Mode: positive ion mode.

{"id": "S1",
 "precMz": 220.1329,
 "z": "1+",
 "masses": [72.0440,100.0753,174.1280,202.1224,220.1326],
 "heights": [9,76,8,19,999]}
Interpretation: Ion C13H18NO2+, likely [M+H]+ of C13H17NO2; structure open. RT = 0.8 min.
Candidates for C13H17NO2 [M+H]+, with the chance of each: 3-morpholin-4-yl-1-phenylpropan-1-one, O=C(CCN1CCOCC1)c1ccccc1, p=0.40; none of these, p=0.60
Peaks: 72.0440 C3H6NO+; 100.0753 C5H10NO+; 174.1280 C12H16N+; 202.1224 C13H16NO+; 220.1326 C13H18NO2+ (precursor)

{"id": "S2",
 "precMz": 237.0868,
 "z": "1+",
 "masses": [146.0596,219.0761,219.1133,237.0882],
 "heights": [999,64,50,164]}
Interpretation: The ion is C11H13N2O4+. RT = 1.1 min.
Candidates for C11H12N2O4 [M+H]+, with the chance of each: 3-(3-hydroxy-2-oxo-2,3-dihydro-1H-indol-3-yl)-alanine, NC(CC1(O)C(=O)Nc2ccccc21)C(=O)O, p=0.34; O=C(O)C(Cc1c[nH]c2ccc(O)cc12)NO, p=0.06; Formylkynurenine, NC(CC(=O)c1ccccc1NC=O)C(=O)O, p=0.04; none of these, p=0.56
Peaks: 146.0596 C9H8NO+; 219.0761 C11H11N2O3+; 237.0882 C11H13N2O4+ (precursor)

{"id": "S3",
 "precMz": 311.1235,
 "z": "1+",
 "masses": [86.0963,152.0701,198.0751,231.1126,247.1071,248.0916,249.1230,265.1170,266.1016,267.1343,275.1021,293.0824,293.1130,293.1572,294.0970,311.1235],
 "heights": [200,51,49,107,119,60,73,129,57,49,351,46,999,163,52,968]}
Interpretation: Ion C14H19N2O6+, likely [M+H]+ of C14H18N2O6; structure open. RT = 1.2 min.
Candidates for C14H18N2O6 [M+H]+, with the chance of each: O=C(O)CCCNC1=CC(=O)C(NCCCC(=O)O)=CC1=O, p=0.14; O=C(O)CCCCNC=CC1=CC(C(=O)O)=NC(C(=O)O)C1 (in silico), p=0.06; none of these, p=0.80
Peaks: 86.0963 C5H12N+; 152.0701 C8H10NO2+; 198.0751 C9H12NO4+; 231.1126 C13H15N2O2+; 247.1071 C13H15N2O3+; 248.0916 C13H14NO4+; 249.1230 C13H17N2O3+; 265.1170 C13H17N2O4+; 266.1016 C13H16NO5+; 267.1343 C13H19N2O4+; 275.1021 C14H15N2O4+; 293.1130 C14H17N2O5+; 294.0970 C14H16NO6+; 311.1235 C14H19N2O6+ (precursor)

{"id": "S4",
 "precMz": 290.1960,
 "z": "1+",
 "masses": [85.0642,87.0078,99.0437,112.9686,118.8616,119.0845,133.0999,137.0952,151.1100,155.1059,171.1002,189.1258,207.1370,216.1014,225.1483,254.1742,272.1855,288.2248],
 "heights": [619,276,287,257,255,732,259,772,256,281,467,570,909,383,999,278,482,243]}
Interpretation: The ion is C14H28NO5+. RT = 1.5 min.
Peaks: 85.0642 C5H9O+; 87.0078 C3H3O3+; 99.0437 C5H7O2+; 119.0845 C9H11+; 137.0952 C9H13O+; 155.1059 C9H15O2+; 171.1002 C9H15O3+; 207.1370 C13H19O2+; 225.1483 C13H21O3+; 254.1742 C14H24NO3+; 272.1855 C14H26NO4+

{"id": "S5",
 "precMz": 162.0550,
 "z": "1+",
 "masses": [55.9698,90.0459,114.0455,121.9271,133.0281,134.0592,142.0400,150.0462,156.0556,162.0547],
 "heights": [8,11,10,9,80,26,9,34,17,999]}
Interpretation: The ion is C9H8NO2+. RT = 2.1 min.
Candidates, with the chance of each: 2-(methylcarbamoyl)benzoic acid, CNC(=O)c1ccccc1C(=O)O as [M+H-H2O]+, p=0.07; N-Methylphthalimide, CN1C(=O)c2ccccc2C1=O as [M+H]+, p=0.05; Hippuric acid, O=C(O)CNC(=O)c1ccccc1 as [M+H-H2O]+, p=0.04; none of these, p=0.84
Peaks: 90.0459 C7H6+•; 133.0281 C8H5O2+; 134.0592 C8H8NO+; 162.0547 C9H8NO2+ (precursor)

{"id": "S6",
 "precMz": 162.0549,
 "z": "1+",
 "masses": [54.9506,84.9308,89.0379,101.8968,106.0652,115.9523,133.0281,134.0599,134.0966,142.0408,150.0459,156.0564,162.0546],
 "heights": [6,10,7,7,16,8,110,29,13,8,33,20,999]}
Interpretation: The ion is C9H8NO2+. RT = 2.4 min.
Candidates, with the chance of each: 2-(methylcarbamoyl)benzoic acid, CNC(=O)c1ccccc1C(=O)O as [M+H-H2O]+, p=0.07; N-Methylphthalimide, CN1C(=O)c2ccccc2C1=O as [M+H]+, p=0.05; Hippuric acid, O=C(O)CNC(=O)c1ccccc1 as [M+H-H2O]+, p=0.04; none of these, p=0.84
Peaks: 89.0379 C7H5+; 106.0652 C7H8N+; 133.0281 C8H5O2+; 134.0599 C8H8NO+; 162.0546 C9H8NO2+ (precursor)

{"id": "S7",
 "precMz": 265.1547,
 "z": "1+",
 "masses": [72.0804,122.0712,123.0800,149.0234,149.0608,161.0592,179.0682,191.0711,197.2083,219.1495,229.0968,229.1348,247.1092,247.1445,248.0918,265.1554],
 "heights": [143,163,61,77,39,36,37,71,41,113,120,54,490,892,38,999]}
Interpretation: The ion is C14H21N2O3+. RT = 3.0 min.
Candidates for C14H20N2O3 [M+H]+, with the chance of each: CC(C)C(NC(=O)CNCc1ccccc1)C(=O)O, p=0.05; Phenylalanylvaline, CC(C)C(NC(=O)C(N)Cc1ccccc1)C(=O)O, p=0.04; Valylphenylalanine, CC(C)C(N)C(=O)NC(Cc1ccccc1)C(=O)O, p=0.04; none of these, p=0.87
Peaks: 72.0804 C4H10N+; 123.0800 C8H11O+; 149.0234 C8H5O3+; 161.0592 C10H9O2+; 219.1495 C13H19N2O+; 247.1445 C14H19N2O2+; 265.1554 C14H21N2O3+ (precursor)

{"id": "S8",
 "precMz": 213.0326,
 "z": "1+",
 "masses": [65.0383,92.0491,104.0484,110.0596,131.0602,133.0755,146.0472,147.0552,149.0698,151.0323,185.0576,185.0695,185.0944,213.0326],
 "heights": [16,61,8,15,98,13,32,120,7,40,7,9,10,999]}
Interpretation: Ion C8H9N2O3S+, likely [M+H]+ of C8H8N2O3S; structure open. RT = 4.7 min.
Candidates for C8H8N2O3S [M+H]+, with the chance of each: 1-methylbenzimidazole-2-sulfonic acid, Cn1c(S(=O)(=O)O)nc2ccccc21, p=0.07; 6-methyl-1H-benzimidazole-2-sulfonic acid, Cc1ccc2nc(S(=O)(=O)O)[nH]c2c1, p=0.06; none of these, p=0.87
Peaks: 65.0383 C5H5+; 92.0491 C6H6N+; 104.0484 C7H6N+; 110.0596 C6H8NO+; 131.0602 C8H7N2+; 133.0755 C8H9N2+; 146.0472 C8H6N2O+•; 147.0552 C8H7N2O+; 149.0698 C8H9N2O+; 151.0323 C7H7N2S+; 213.0326 C8H9N2O3S+ (precursor)

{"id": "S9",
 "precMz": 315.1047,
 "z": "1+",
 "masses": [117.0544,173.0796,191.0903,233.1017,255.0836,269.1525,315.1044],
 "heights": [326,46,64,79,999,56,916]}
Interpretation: Ion C12H20NaO8+, likely [M+Na]+ of C12H20O8; structure open. Class: Glycerolipids. RT = 6.3 min.
Candidates for C12H20O8 [M+Na]+, with the chance of each: [3-(2,3-diacetyloxypropoxy)-2-hydroxypropyl] acetate, CC(=O)OCC(O)COCC(COC(C)=O)OC(C)=O, p=0.33; CC(=O)OCC(COCC(CO)OC(C)=O)OC(C)=O, p=0.16; [2-(2,3-diacetyloxypropoxy)-3-hydroxypropyl] acetate, CC(=O)OCC(CO)OCC(COC(C)=O)OC(C)=O, p=0.09; [3-acetyloxy-2-(2-acetyloxy-1-methoxyethoxy)propyl] acetate, COC(COC(C)=O)OC(COC(C)=O)COC(C)=O, p=0.03; none of these, p=0.39
Peaks: 117.0544 C5H9O3+; 173.0796 C8H13O4+; 191.0903 C8H15O5+; 233.1017 C10H17O6+; 255.0836 C10H16NaO6+; 315.1044 C12H20NaO8+ (precursor)

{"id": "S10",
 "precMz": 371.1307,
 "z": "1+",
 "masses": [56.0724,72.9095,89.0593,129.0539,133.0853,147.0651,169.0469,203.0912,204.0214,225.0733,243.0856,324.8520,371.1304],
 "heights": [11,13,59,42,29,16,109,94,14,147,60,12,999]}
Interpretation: Ion C15H24NaO9+, likely [M+Na]+ of C15H24O9; structure open. RT = 7.0 min.
Candidates for C15H24O9 [M+Na]+, with the chance of each: O=C(O)CCCCC(=O)OCC(CO)OC(=O)CCCCC(=O)O, p=0.26; none of these, p=0.74
Peaks: 89.0593 C4H9O2+; 129.0539 C6H9O3+; 133.0853 C6H13O3+; 147.0651 C6H11O4+; 169.0469 C6H10NaO4+; 203.0912 C9H15O5+; 225.0733 C9H14NaO5+; 243.0856 C11H15O6+; 371.1304 C15H24NaO9+ (precursor)

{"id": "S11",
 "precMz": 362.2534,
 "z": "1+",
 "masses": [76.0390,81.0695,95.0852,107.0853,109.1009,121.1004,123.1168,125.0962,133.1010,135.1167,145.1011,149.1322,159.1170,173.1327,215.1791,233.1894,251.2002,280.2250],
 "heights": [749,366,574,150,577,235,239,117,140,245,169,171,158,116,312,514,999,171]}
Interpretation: Ion C18H36NO6+, likely [M+H]+ of C18H35NO6; structure open. Class: Carboxylic acids and derivatives. RT = 8.6 min.
Candidates for C18H35NO6 [M+H]+, with the chance of each: O=C(O)CNC(=O)CCCCCCCC(O)C(O)CCCCCCO (in silico), p=0.16; none of these, p=0.84
Peaks: 76.0390 C2H6NO2+; 81.0695 C6H9+; 95.0852 C7H11+; 107.0853 C8H11+; 109.1009 C8H13+; 121.1004 C9H13+; 123.1168 C9H15+; 125.0962 C8H13O+; 133.1010 C10H13+; 135.1167 C10H15+; 145.1011 C11H13+; 149.1322 C11H17+; 159.1170 C12H15+; 173.1327 C13H17+; 215.1791 C16H23+; 233.1894 C16H25O+; 251.2002 C16H27O2+

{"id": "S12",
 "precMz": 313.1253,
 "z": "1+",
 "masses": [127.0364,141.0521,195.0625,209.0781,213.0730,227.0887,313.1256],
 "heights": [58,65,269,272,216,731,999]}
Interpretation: Ion C13H22NaO7+, likely [M+Na]+ of C13H22O7; structure open. RT = 8.6 min.
Candidates for C13H22O7 [M+Na]+, with the chance of each: COC(=O)CC(C)OC(=O)CC(C)OC(=O)CC(C)O, p=0.13; none of these, p=0.87
Peaks: 127.0364 C4H8NaO3+; 141.0521 C5H10NaO3+; 195.0625 C8H12NaO4+; 209.0781 C9H14NaO4+; 213.0730 C8H14NaO5+; 227.0887 C9H16NaO5+; 313.1256 C13H22NaO7+ (precursor)

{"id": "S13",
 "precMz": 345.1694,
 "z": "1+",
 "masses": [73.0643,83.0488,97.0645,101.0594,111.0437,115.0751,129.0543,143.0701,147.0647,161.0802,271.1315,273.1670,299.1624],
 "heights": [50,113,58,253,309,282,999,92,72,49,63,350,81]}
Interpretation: The ion is C20H25O5+. RT = 9.1 min.
Peaks: 73.0643 C4H9O+; 83.0488 C5H7O+; 97.0645 C6H9O+; 101.0594 C5H9O2+; 111.0437 C6H7O2+; 115.0751 C6H11O2+; 129.0543 C6H9O3+; 143.0701 C7H11O3+; 147.0647 C6H11O4+; 161.0802 C7H13O4+; 271.1315 C17H19O3+

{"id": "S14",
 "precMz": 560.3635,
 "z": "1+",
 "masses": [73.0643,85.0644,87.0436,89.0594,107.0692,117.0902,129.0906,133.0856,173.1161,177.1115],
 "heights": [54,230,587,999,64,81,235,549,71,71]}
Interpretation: Ion C25H54NO12+, likely [M+NH4]+ of C25H50O12; structure open. RT = 9.2 min.
Candidates for C25H50O12 [M+NH4]+, with the chance of each: C=CCOCCOCCOCCOCCOCCOCCOCCOCCOCCOCCOCCO, p=0.44; CC(C)(C)OC(=O)CCOCCOCCOCCOCCOCCOCCOCCOCCOCCO, p=0.05; C=C(C)OCCOCCOCCOCCOCCOCCOCCOCCOCCOCCOCCO (in silico), p=0.03; none of these, p=0.48
Peaks: 73.0643 C4H9O+; 85.0644 C5H9O+; 87.0436 C4H7O2+; 89.0594 C4H9O2+; 107.0692 C4H11O3+; 117.0902 C6H13O2+; 129.0906 C7H13O2+; 133.0856 C6H13O3+; 173.1161 C9H17O3+; 177.1115 C8H17O4+

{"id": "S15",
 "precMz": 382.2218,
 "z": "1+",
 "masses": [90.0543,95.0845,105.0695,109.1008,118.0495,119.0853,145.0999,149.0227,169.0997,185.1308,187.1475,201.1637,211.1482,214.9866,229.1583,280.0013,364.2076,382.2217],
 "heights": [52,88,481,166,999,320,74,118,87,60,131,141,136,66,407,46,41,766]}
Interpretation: Tentative composition C20H32NO6+. RT = 9.4 min.
Peaks: 90.0543 C3H8NO2+; 95.0845 C7H11+; 105.0695 C8H9+; 109.1008 C8H13+; 118.0495 C4H8NO3+; 119.0853 C9H11+; 145.0999 C11H13+; 149.0227 C8H5O3+; 187.1475 C14H19+; 201.1637 C15H21+; 229.1583 C16H21O+; 382.2217 C20H32NO6+ (precursor)

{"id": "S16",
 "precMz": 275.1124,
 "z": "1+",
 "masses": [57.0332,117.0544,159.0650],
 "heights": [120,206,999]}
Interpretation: Tentative composition C12H19O7+. RT = 9.5 min.
Candidates for C12H18O7 [M+H]+, with the chance of each: 2,3-diacetyloxypropyl 4-oxopentanoate, CC(=O)CCC(=O)OCC(COC(C)=O)OC(C)=O, p=0.09; CC(=O)CCC(=O)OC(COC(C)=O)COC(C)=O (in silico), p=0.08; none of these, p=0.83
Peaks: 57.0332 C3H5O+; 117.0544 C5H9O3+; 159.0650 C7H11O4+

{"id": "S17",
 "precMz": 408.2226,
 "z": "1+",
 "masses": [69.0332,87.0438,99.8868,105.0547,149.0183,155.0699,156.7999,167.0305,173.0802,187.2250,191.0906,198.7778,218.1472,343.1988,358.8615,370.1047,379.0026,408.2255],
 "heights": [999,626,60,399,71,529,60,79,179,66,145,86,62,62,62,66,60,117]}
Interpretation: Ion C18H34NO9+, likely [M+NH4]+ of C18H30O9; structure open. Class: Carboxylic acids and derivatives. RT = 9.5 min.
Candidates for C18H30O9 [M+NH4]+, with the chance of each: CCOC(=O)CC(C)OC(=O)CC(C)OC(=O)CC(C)OC(=O)CC(C)O (in silico), p=0.21; none of these, p=0.79
Peaks: 69.0332 C4H5O+; 87.0438 C4H7O2+; 105.0547 C4H9O3+; 155.0699 C8H11O3+; 173.0802 C8H13O4+; 191.0906 C8H15O5+; 408.2255 C18H34NO9+ (precursor)

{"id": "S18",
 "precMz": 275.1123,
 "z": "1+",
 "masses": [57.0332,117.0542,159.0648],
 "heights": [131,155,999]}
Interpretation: Tentative composition C12H19O7+. Possibly formed in the source. RT = 9.9 min.
Peaks: 57.0332 C3H5O+; 117.0542 C5H9O3+; 159.0648 C7H11O4+

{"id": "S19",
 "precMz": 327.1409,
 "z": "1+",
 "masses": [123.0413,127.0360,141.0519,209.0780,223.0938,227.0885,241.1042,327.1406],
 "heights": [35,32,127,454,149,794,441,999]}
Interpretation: Ion C14H24NaO7+, likely [M+Na]+ of C14H24O7; structure open. RT = 10.1 min.
Peaks: 123.0413 C5H8NaO2+; 127.0360 C4H8NaO3+; 141.0519 C5H10NaO3+; 209.0780 C9H14NaO4+; 223.0938 C10H16NaO4+; 227.0885 C9H16NaO5+; 241.1042 C10H18NaO5+; 327.1406 C14H24NaO7+ (precursor)

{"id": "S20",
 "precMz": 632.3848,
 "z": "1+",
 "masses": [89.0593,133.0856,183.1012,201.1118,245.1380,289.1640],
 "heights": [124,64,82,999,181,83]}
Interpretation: Ion C28H58NO14+, likely [M+NH4]+ of C28H54O14; structure open. RT = 10.3 min.
Candidates for C28H54O14 [M+NH4]+, with the chance of each: O=C(CCCCCCC(=O)OCCOCCOCCOCCOCCO)OCCOCCOCCOCCOCCO (in silico), p=0.13; O=C(O)CCCCCCC(=O)OCCOCCOCCOCCOCCOCCOCCOCCOCCOCCO (in silico), p=0.06; none of these, p=0.81
Peaks: 89.0593 C4H9O2+; 133.0856 C6H13O3+; 183.1012 C10H15O3+; 201.1118 C10H17O4+; 245.1380 C12H21O5+; 289.1640 C14H25O6+

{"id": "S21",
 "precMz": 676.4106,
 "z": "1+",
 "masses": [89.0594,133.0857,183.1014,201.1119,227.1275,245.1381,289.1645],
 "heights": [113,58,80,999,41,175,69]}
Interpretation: Ion C30H62NO15+, likely [M+NH4]+ of C30H58O15; structure open. RT = 10.5 min.
Candidates for C30H58O15 [M+NH4]+, with the chance of each: O=C(O)CCCCCCC(=O)OCCOCCOCCOCCOCCOCCOCCOCCOCCOCCOCCO (in silico), p=0.07; O=C(CCCCCCC(=O)OCCOCCOCCOCCOCCOCCO)OCCOCCOCCOCCOCCO (in silico), p=0.04; none of these, p=0.89
Peaks: 89.0594 C4H9O2+; 133.0857 C6H13O3+; 183.1014 C10H15O3+; 201.1119 C10H17O4+; 227.1275 C12H19O4+; 245.1381 C12H21O5+; 289.1645 C14H25O6+

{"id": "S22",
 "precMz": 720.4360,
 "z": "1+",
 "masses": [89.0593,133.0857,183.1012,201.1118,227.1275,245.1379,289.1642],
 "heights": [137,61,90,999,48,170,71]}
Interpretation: Ion C32H66NO16+, likely [M+NH4]+ of C32H62O16; structure open. RT = 10.7 min.
Candidates for C32H62O16 [M+NH4]+, with the chance of each: O=C(CCCCCCC(=O)OCCOCCOCCOCCOCCOCCO)OCCOCCOCCOCCOCCOCCO (in silico), p=0.08; O=C(O)CCCCCCC(=O)OCCOCCOCCOCCOCCOCCOCCOCCOCCOCCOCCOCCO (in silico), p=0.08; none of these, p=0.84
Peaks: 89.0593 C4H9O2+; 133.0857 C6H13O3+; 183.1012 C10H15O3+; 201.1118 C10H17O4+; 227.1275 C12H19O4+; 245.1379 C12H21O5+; 289.1642 C14H25O6+

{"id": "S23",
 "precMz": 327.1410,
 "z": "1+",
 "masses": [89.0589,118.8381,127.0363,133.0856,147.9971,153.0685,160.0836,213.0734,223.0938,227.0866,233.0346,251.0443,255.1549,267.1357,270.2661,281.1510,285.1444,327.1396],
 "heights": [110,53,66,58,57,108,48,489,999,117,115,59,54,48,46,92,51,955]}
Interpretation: Ion C14H24NaO7+, likely [M+Na]+ of C14H24O7; structure open. RT = 11.0 min.
Candidates for C14H24O7 [M+Na]+, with the chance of each: CCOC(=O)CC(C)OC(=O)CC(C)OC(=O)CC(C)O, p=0.23; 6-[4-(4-hydroxybutanoyloxy)butanoyloxy]hexanoic acid, O=C(O)CCCCCOC(=O)CCCOC(=O)CCCO, p=0.03; none of these, p=0.74
Peaks: 89.0589 C4H9O2+; 127.0363 C4H8NaO3+; 133.0856 C6H13O3+; 213.0734 C8H14NaO5+; 223.0938 C10H16NaO4+; 327.1396 C14H24NaO7+ (precursor)

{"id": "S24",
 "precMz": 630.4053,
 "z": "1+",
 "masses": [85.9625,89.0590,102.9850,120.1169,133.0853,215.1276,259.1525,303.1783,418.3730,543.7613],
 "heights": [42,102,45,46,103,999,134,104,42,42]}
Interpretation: Ion C29H60NO13+, likely [M+NH4]+ of C29H56O13; structure open. RT = 11.1 min.
Peaks: 89.0590 C4H9O2+; 133.0853 C6H13O3+; 215.1276 C11H19O4+; 259.1525 C13H23O5+

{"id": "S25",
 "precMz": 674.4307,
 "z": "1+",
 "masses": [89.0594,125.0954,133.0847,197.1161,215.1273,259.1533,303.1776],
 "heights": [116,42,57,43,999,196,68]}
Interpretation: Ion C31H64NO14+, likely [M+NH4]+ of C31H60O14; structure open. RT = 11.3 min.
Peaks: 89.0594 C4H9O2+; 125.0954 C8H13O+; 133.0847 C6H13O3+; 197.1161 C11H17O3+; 215.1273 C11H19O4+; 259.1533 C13H23O5+

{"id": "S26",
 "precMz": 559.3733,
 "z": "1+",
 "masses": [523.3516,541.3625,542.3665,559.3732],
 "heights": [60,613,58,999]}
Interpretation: Tentative composition C32H51N2O6+. RT = 11.3 min.
Candidates for C32H50N2O6 [M+H]+, with the chance of each: CC1CC(C)CC(C)C(O)C(C#N)=CC=CCC(C2CCCC2C(=O)N2CCOCC2)OC(=O)CC(O)C(C)C1, p=0.12; CC1(C)CC(C(CC(=O)O)NC(=O)CON=C2C=C3CCC4C(CCC5(C)C4CCC5(C)O)C3(C)CC2)CCO1, p=0.04; none of these, p=0.84
Peaks: 523.3516 C32H47N2O4+; 541.3625 C32H49N2O5+; 559.3732 C32H51N2O6+ (precursor)

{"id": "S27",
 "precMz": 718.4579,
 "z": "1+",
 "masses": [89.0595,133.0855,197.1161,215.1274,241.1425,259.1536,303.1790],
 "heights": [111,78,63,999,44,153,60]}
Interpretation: Ion C33H68NO15+, likely [M+NH4]+ of C33H64O15; structure open. RT = 11.4 min.
Peaks: 89.0595 C4H9O2+; 133.0855 C6H13O3+; 197.1161 C11H17O3+; 215.1274 C11H19O4+; 241.1425 C13H21O4+; 259.1536 C13H23O5+; 303.1790 C15H27O6+

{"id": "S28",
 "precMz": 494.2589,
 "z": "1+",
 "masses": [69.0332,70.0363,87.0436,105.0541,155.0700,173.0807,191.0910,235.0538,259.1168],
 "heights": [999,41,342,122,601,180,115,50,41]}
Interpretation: Ion C22H40NO11+, likely [M+NH4]+ of C22H36O11; structure open. Class: Carboxylic acids and derivatives. RT = 11.5 min.
Candidates for C22H36O11 [M+NH4]+, with the chance of each: CCOC(=O)CC(C)OC(=O)CC(C)OC(=O)CC(C)OC(=O)CC(C)OC(=O)CC(C)O (in silico), p=0.19; none of these, p=0.81
Peaks: 69.0332 C4H5O+; 87.0436 C4H7O2+; 105.0541 C4H9O3+; 155.0700 C8H11O3+; 173.0807 C8H13O4+; 191.0910 C8H15O5+; 259.1168 C12H19O6+

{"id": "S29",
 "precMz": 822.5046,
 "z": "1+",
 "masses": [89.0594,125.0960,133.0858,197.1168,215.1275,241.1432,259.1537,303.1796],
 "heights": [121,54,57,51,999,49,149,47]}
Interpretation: Ion C37H76NO18+, likely [M+NH4]+ of C37H72O18; structure open. RT = 11.9 min.
Candidates for C37H72O18 [M+NH4]+, with the chance of each: O=C(O)CCCCCCCC(=O)OCCOCCOCCOCCOCCOCCOCCOCCOCCOCCOCCOCCOCCOCCO (in silico), p=0.17; none of these, p=0.83
Peaks: 89.0594 C4H9O2+; 125.0960 C8H13O+; 133.0858 C6H13O3+; 197.1168 C11H17O3+; 215.1275 C11H19O4+; 241.1432 C13H21O4+; 259.1537 C13H23O5+; 303.1796 C15H27O6+

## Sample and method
Source given for the study: environmental samples
Acquired on: Q Exactive
Preparation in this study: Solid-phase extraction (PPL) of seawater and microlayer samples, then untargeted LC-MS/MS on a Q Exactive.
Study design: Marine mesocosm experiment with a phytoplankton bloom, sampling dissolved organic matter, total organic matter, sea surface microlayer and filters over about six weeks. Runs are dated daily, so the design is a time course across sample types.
Material: sea surface microlayer
Extract: solid-phase extraction (PPL)
Setting: seaspray mesocosm
Project: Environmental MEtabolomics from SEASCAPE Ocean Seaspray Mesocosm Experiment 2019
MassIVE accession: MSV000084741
